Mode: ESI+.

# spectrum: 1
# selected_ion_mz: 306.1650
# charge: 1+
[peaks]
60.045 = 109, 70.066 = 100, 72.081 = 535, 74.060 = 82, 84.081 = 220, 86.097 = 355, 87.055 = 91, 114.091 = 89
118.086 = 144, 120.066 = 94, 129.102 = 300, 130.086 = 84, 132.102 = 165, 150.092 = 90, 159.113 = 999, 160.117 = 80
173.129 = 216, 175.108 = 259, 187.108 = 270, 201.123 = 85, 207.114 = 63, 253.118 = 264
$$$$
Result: Ion C12H24N3O6+, likely [M+H]+ of C12H23N3O6; structure open. tR 0.4 min.
Fragment ions: 253.118 C12H17N2O4+ (2 H2O + NH3 lost); 207.114 C11H15N2O2+ (CH9NO4 lost); 201.123 C9H17N2O3+ (C3H7NO3 lost); 187.108 C8H15N2O3+ (C4H9NO3 lost); 175.108 C7H15N2O3+ (C5H9NO3 lost); 173.129 C8H17N2O2+ (C4H7NO4 lost); 159.113 C7H15N2O2+ (C5H9NO4 lost); 150.092 C9H12NO+ (C3H12N2O5 lost); 132.102 C6H14NO2+ (C6H10N2O4 lost); 130.086 C6H12NO2+ (C6H12N2O4 lost); 129.102 C6H13N2O+ (C6H11NO5 lost); 118.086 C5H12NO2+ (C7H12N2O4 lost); 114.091 C6H12NO+ (C6H12N2O5 lost); 87.055 C3H7N2O+; 86.097 C5H12N+; 84.081 C5H10N+; 74.060 C3H8NO+; 72.081 C4H10N+; 70.066 C4H8N+; 60.045 C2H6NO+

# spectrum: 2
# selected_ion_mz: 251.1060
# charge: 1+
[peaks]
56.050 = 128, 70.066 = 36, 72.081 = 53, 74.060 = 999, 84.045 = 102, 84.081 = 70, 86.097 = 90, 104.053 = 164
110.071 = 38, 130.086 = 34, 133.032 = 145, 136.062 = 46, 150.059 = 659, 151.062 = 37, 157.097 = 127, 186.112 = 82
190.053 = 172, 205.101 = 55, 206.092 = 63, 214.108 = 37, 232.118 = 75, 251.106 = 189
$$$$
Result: [M+H]+ of Thr-Met (C9H18N2O4S); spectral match. CSCCC(NC(=O)C(N)C(C)O)C(=O)O. Class: Organic acids and derivatives > Carboxylic acids and derivatives. tR 0.4 min.
Fragment ions: 251.106 C9H19N2O4S+ precursor; 205.101 C8H17N2O2S+ (CH2O2 lost); 190.053 C7H12NO3S+ (C2H7NO lost); 157.097 C7H13N2O2+ (C2H6O2S lost); 150.059 C5H12NO2S+ (piece *NC(CCSC)C(=O)O); 133.032 C5H9O2S+ (piece *C(CCSC)C(=O)O); 130.086 C6H12NO2+ (C3H7NO2S lost); 104.053 C4H10NS+ (C5H9NO4 lost); 86.097 C5H12N+ (C4H7NO4S lost); 84.081 C5H10N+ (C4H9NO4S lost); 84.045 C4H6NO+ (C5H13NO3S lost); 74.060 C3H8NO+ (C6H11NO3S lost); 72.081 C4H10N+ (C5H9NO4S lost); 70.066 C4H8N+ (C5H11NO4S lost); 56.050 C3H6N+ (C6H13NO4S lost)

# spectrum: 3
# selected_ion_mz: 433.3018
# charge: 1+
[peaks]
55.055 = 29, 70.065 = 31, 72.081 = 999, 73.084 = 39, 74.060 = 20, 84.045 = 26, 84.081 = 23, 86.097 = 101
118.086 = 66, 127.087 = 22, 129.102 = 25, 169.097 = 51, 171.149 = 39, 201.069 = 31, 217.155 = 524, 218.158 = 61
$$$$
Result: Ion formula C20H41N4O6+; adduct and structure open. Class: Carboxylic acids and derivatives. tR 0.5 min.
Fragment ions: 217.155 C10H21N2O3+; 169.097 C8H13N2O2+; 118.086 C5H12NO2+; 86.097 C5H12N+; 72.081 C4H10N+

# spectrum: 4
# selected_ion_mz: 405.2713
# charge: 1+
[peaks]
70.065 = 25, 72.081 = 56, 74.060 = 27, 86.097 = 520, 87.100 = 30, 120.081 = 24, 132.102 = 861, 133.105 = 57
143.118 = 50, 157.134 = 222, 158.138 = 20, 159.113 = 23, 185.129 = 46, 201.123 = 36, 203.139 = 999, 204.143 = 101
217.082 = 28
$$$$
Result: Ion formula C18H37N4O6+; adduct and structure open. tR 0.7 min.
Fragment ions: 203.139 C9H19N2O3+; 185.129 C9H17N2O2+; 157.134 C8H17N2O+; 143.118 C7H15N2O+; 132.102 C6H14NO2+; 86.097 C5H12N+; 72.081 C4H10N+

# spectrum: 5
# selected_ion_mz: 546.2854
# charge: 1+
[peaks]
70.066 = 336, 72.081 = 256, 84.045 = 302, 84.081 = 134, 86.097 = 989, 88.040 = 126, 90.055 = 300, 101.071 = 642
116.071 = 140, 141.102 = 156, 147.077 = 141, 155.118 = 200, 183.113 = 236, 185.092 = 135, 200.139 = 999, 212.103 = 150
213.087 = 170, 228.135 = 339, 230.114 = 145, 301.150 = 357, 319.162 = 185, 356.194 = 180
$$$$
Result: Ion C22H40N7O9+, likely [M+H]+ of C22H39N7O9; structure open. tR 0.7 min.
Fragment ions: 356.194 C15H26N5O5+ (C7H14N2O4 lost); 319.162 C12H23N4O6+; 228.135 C10H18N3O3+; 213.087 C9H13N2O4+; 212.103 C9H14N3O3+; 200.139 C9H18N3O2+; 185.092 C8H13N2O3+; 183.113 C9H15N2O2+; 155.118 C8H15N2O+; 147.077 C5H11N2O3+; 141.102 C7H13N2O+; 116.071 C5H10NO2+; 101.071 C4H9N2O+; 90.055 C3H8NO2+; 88.040 C3H6NO2+; 86.097 C5H12N+; 84.081 C5H10N+; 84.045 C4H6NO+; 72.081 C4H10N+; 70.066 C4H8N+

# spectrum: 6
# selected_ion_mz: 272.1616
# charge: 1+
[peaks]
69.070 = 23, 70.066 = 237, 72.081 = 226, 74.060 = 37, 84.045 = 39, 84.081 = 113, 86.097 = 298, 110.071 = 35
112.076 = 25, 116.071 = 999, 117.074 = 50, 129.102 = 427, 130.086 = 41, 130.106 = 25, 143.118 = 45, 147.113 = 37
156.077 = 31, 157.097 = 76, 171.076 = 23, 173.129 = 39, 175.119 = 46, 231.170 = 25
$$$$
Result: Level 3: related to the [M+H]+ ion of Valylproline, CC(C)C(N)C(=O)N1CCCC1C(=O)O, with +C2H3NO (+57.0215 Da). That gives C12H21N3O4 ([M+H]+). The scaffold is a hypothesis. tR 0.7 min.
Fragment ions: 147.113 C6H15N2O2+ (C6H7NO2 lost); 143.118 C7H15N2O+ (C5H7NO3 lost); 130.086 C6H12NO2+ (C6H10N2O2 lost); 129.102 C6H13N2O+ (C6H9NO3 lost); 116.071 C5H10NO2+ (C7H12N2O2 lost); 112.076 C6H10NO+ (C6H12N2O3 lost); 86.097 C5H12N+ (C7H10N2O4 lost); 84.081 C5H10N+ (C7H12N2O4 lost); 84.045 C4H6NO+ (C8H16N2O3 lost); 74.060 C3H8NO+ (C9H14N2O3 lost); 72.081 C4H10N+; 70.066 C4H8N+

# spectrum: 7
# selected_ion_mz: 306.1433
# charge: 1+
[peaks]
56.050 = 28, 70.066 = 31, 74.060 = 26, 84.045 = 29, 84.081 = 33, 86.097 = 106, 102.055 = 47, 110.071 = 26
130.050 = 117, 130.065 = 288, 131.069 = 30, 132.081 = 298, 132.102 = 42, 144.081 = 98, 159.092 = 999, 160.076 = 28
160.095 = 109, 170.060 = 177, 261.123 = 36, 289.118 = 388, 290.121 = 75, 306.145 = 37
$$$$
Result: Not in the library, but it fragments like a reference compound (CC(C)(NC(=O)C(N)Cc1c[nH]c2ccccc12)C(=O)O) offset by +15.9949 = +O. So [M+H]+ of C15H19N3O4. Most simply an extra oxygen (hydroxylated or oxidized form), position undetermined. The formula is firmer than the structure. tR 0.8 min.
Fragment ions: 306.145 C15H20N3O4+ precursor; 289.118 C15H17N2O4+ (NH3 lost); 261.123 C14H17N2O3+ (CH3NO lost); 170.060 C11H8NO+ (C4H12N2O3 lost); 160.076 C10H10NO+ (C5H10N2O3 lost); 159.092 C10H11N2+ (C5H9NO4 lost); 144.081 C10H10N+ (C5H10N2O4 lost); 132.081 C9H10N+ (C6H10N2O4 lost); 130.065 C9H8N+ (C6H12N2O4 lost); 102.055 C4H8NO2+; 74.060 C3H8NO+

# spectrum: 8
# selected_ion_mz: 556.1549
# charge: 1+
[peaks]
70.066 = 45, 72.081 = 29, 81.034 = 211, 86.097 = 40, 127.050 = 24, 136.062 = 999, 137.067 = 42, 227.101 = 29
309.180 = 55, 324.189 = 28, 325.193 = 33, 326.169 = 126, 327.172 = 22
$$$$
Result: Ion C20H27N7O10P+, likely [M+H]+ of C20H26N7O10P; structure open. tR 0.9 min.
Chance of each structure for C20H26N7O10P [M+H]+: Cc1cn(C2CC(OP(=O)(O)OCC3OC(n4cnc5c(N)ncnc54)CC3O)C(CO)O2)c(=O)[nH]c1=O: 47%; Cc1cn(C2CC(O)C(COP(=O)(O)OC3CC(n4cnc5c(N)ncnc54)OC3CO)O2)c(=O)[nH]c1=O: 10%; Cc1cn(C2CC(OP(=O)(O)OC3CC(n4cnc5c(N)ncnc54)OC3CO)C(CO)O2)c(=O)[nH]c1=O (in silico): 3%; none of these: 40%
Fragment ions: 309.180 C16H25N2O4+; 136.062 C5H6N5+; 86.097 C5H12N+; 81.034 C5H5O+; 70.066 C4H8N+

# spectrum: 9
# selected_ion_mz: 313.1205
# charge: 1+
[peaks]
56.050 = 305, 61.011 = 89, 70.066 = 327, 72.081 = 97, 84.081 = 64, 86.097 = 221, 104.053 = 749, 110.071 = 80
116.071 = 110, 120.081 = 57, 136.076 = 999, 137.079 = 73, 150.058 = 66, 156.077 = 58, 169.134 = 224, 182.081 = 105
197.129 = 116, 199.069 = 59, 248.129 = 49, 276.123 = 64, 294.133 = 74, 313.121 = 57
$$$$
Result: Ion C14H21N2O4S+, likely [M+H]+ of C14H20N2O4S; structure open. Class: Carboxylic acids and derivatives. tR 1.0 min.
Chance of each structure for C14H20N2O4S [M+H]+: Methionyl-tyrosine, CSCCC(N)C(=O)NC(Cc1ccc(O)cc1)C(=O)O: 49%; Tyr-Met, CSCCC(NC(=O)C(N)Cc1ccc(O)cc1)C(=O)O: 4%; none of these: 47%
Fragment ions: 313.121 C14H21N2O4S+ precursor; 248.129 C14H18NO3+ (H3NOS lost); 197.129 C10H17N2O2+ (C4H4O2S lost); 182.081 C9H12NO3+ (C5H9NOS lost); 169.134 C9H17N2O+ (C5H4O3S lost); 150.058 C5H12NO2S+ (C9H9NO2 lost); 136.076 C8H10NO+ (C6H11NO3S lost); 116.071 C5H10NO2+ (C9H11NO2S lost); 104.053 C4H10NS+; 86.097 C5H12N+; 84.081 C5H10N+; 72.081 C4H10N+; 70.066 C4H8N+; 61.011 C2H5S+; 56.050 C3H6N+

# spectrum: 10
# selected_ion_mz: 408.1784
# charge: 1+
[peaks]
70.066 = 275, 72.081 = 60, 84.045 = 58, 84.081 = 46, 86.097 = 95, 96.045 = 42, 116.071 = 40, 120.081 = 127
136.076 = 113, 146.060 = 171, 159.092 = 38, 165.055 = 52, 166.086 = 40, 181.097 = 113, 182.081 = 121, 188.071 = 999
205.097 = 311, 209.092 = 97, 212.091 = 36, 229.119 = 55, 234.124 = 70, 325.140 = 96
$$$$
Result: C17H23FN7O4+ fits the precursor and fragments; [M+H]+ of C17H22FN7O4. Structure not assigned. tR 1.0 min.
Fragment ions: 325.140 C16H17N6O2+ (CH6FNO2 lost); 181.097 C9H13N2O2+; 166.086 C9H12NO2+; 146.060 C9H8NO+; 136.076 C8H10NO+; 116.071 C5H10NO2+; 96.045 C5H6NO+; 86.097 C5H12N+; 84.081 C5H10N+; 84.045 C4H6NO+; 72.081 C4H10N+; 70.066 C4H8N+

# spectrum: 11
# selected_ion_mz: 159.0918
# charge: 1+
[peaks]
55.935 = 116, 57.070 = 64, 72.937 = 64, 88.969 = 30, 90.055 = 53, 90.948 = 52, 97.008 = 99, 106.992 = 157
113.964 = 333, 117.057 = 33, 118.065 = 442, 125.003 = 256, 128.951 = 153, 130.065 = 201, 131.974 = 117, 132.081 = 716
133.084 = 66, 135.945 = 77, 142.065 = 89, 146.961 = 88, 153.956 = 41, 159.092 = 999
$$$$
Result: Ion formula C10H11N2+; adduct and structure open. tR 1.0 min.
Fragment ions: 159.092 C10H11N2+ precursor; 142.065 C10H8N+ (NH3 lost); 132.081 C9H10N+ (HCN lost); 130.065 C9H8N+ (CH3N lost); 118.065 C8H8N+ (C2H3N lost)

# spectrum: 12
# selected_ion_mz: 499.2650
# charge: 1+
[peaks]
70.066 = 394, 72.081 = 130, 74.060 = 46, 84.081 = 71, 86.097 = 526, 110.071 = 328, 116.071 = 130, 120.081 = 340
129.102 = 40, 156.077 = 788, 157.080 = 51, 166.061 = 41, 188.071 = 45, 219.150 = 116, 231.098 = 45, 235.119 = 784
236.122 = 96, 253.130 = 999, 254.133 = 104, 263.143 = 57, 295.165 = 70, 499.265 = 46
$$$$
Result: Ion C25H35N6O5+, likely [M+H]+ of C25H34N6O5; structure open. tR 1.1 min.
Chance of each structure for C25H34N6O5 [M+H]+: CC(C)C(NC(=O)C(N)Cc1ccccc1)C(=O)N1CCCC1C(=O)NC(Cc1cnc[nH]1)C(=O)O (in silico): 8%; CC(C)C(N)C(=O)NC(Cc1ccccc1)C(=O)N1CCCC1C(=O)NC(Cc1cnc[nH]1)C(=O)O (in silico): 8%; none of these: 84%
Fragment ions: 499.265 C25H35N6O5+ precursor; 295.165 C15H23N2O4+; 263.143 C19H19O+; 253.130 C11H17N4O3+; 235.119 C11H15N4O2+; 219.150 C13H19N2O+; 188.071 C11H10NO2+; 166.061 C7H8N3O2+; 156.077 C6H10N3O2+; 129.102 C6H13N2O+; 116.071 C5H10NO2+; 110.071 C5H8N3+; 86.097 C5H12N+; 84.081 C5H10N+; 74.060 C3H8NO+; 72.081 C4H10N+; 70.066 C4H8N+

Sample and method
Sample origin: Mus musculus
Acquired on: Q Exactive
Study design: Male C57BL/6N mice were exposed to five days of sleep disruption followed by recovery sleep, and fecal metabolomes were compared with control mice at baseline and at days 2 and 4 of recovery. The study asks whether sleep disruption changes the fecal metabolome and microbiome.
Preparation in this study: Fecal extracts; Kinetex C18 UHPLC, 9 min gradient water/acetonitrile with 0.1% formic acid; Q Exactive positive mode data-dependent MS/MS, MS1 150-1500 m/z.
Material: feces
Strain: C57BL/6N
Method: C18 UHPLC, Q Exactive, positive mode
Study: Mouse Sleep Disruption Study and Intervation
